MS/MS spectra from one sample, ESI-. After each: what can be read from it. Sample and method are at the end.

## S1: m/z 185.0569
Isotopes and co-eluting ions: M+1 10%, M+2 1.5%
74.0254 100 C2H4NO2-
84.0515 37
57.0399 24
41.9978 12 CNO-
100.0044 12 C3H2NO3- loss of C4H7NO
Assignment: C7H9N2O4-; most likely C7H10N2O4 as [M-H]-. No structure assigned. Class: Carboxylic acids and derivatives. (p = 0.94). Observed at 3.8 min.

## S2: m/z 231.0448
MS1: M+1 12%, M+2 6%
74.0242 100 C2H4NO2-
100.0030 29 C3H2NO3-
84.0438 21
41.9987 13 CNO-
109.0441 12
153.0651 7
99.0568 6 C4H7N2O-
52.0172 5
71.0232 4
138.0402 4
57.0314 3
Assignment: C8H11N2O4S-; most likely C8H12N2O4S as [M-H]-. No structure assigned. Class: Carboxylic acids and derivatives. (p = 0.94). Observed at 3.8 min.

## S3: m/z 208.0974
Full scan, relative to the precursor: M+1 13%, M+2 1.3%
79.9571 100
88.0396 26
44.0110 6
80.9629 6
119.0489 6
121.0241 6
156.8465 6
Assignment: No confident match or formula. Observed at 3.8 min.

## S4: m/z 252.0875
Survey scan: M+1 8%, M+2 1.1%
88.0396 100 C3H6NO2-
119.0505 40 C8H7O-
136.0743 22
43.0183 16
107.0503 15 C7H7O-
134.0592 11
44.0157 11
180.0633 10
163.0374 7
146.0459 6 C5H8NO4-
106.0423 6
73.0313 5
102.0565 5 C4H8NO2-
93.0328 5
74.0229 3
Assignment: Tentative: N-Lactoyl-tyrosine (N-Lac-Tyr) (C12H15NO5, [M-H]-), CC(O)C(O)=NC(Cc1ccc(O)cc1)C(=O)O, or a close isomer. Belongs to Organic acids and derivatives / Carboxylic acids and derivatives. Observed at 3.8 min.

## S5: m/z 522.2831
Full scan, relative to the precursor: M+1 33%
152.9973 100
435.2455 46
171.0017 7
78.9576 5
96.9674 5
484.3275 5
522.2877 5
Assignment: C24H46NO9P, seen as [M-H]-: LPS 18:1. Class: lysophosphatidylserine. Observed at 3.8 min.

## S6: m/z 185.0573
74.0242 100 C2H4NO2-
100.0058 18
41.9978 6 CNO-
43.0184 6 C2H3O-
82.0297 6 C4H4NO-
84.0438 6
57.0389 5
Assignment: C7H9N2O4-; most likely C7H10N2O4 as [M-H]-. No structure assigned. Class: Carboxylic acids and derivatives. (p = 0.97). Observed at 3.8 min.

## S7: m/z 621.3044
621.3079 100 C29H50O12P- (precursor)
152.9921 33
305.2495 8 C20H33O2-
315.0486 4
481.2186 4 C21H38O10P-
481.2402 4
241.0125 3
171.0128 2
223.0013 2 C6H8O7P-
568.2695 2
78.9589 1
259.0216 1
305.2667 1
316.0420 1
347.3464 1
619.3411 1
Assignment: Fragments are those of a lysophosphatidylinositol. Mass fits LPI 20:3, C29H51O12P, as [M-H]-. Double-bond position and branching are not determined. Observed at 3.9 min.

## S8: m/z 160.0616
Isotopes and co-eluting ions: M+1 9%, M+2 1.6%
88.0410 100 C3H6NO2- loss of C3H4O2
43.0193 96 C2H3O-
41.0030 45 C2HO-
44.0493 30
40.0184 15 C2H2N-
59.0136 15 C2H3O2-
60.0130 15
61.9873 15
72.0452 15 C3H6NO- loss of C3H4O3
98.0580 15
Assignment: The ion is C6H10NO4-. Class: Carboxylic acids and derivatives. (p = 1.00). Observed at 3.9 min.

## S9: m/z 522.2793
152.9955 100 C3H6O5P-
435.2543 62
78.9576 7
89.0273 5
171.0054 4
436.2458 4
Assignment: [M-H]- of LPS 18:1, C24H46NO9P. (p = 0.92). Observed at 3.9 min.

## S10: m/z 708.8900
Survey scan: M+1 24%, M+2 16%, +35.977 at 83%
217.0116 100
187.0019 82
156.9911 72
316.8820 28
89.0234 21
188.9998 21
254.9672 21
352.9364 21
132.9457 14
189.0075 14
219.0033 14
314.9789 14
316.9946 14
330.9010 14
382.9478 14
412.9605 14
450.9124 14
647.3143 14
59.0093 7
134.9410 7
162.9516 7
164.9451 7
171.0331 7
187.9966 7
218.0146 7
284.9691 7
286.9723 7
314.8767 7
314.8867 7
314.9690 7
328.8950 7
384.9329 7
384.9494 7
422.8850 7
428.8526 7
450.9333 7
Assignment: No annotation. Observed at 4.0 min.

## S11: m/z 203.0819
116.0495 100 C8H6N- loss of C3H5NO2
74.0242 24 C2H4NO2-
142.0694 22
72.0131 3
Assignment: The ion is C11H11N2O2-. Class: Indoles and derivatives. (p = 1.00). Observed at 4.1 min.

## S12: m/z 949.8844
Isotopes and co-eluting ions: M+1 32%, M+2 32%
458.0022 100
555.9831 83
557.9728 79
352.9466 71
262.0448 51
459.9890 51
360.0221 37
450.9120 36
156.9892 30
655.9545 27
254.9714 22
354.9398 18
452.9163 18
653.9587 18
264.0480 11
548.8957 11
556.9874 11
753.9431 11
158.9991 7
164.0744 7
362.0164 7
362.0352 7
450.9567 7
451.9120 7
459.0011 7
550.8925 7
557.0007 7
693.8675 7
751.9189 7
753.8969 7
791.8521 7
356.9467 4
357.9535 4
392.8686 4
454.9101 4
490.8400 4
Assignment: No confident match or formula. Observed at 4.2 min.

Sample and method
Organism or sample type: Homo sapiens
Acquired on: ABI Sciex 6600 TripleTOF
Study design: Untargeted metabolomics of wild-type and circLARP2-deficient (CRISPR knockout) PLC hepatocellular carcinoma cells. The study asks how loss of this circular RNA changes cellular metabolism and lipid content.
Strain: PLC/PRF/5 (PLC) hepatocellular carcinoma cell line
Genotype: circLARP2 knockout
Material: Cultured cells
Run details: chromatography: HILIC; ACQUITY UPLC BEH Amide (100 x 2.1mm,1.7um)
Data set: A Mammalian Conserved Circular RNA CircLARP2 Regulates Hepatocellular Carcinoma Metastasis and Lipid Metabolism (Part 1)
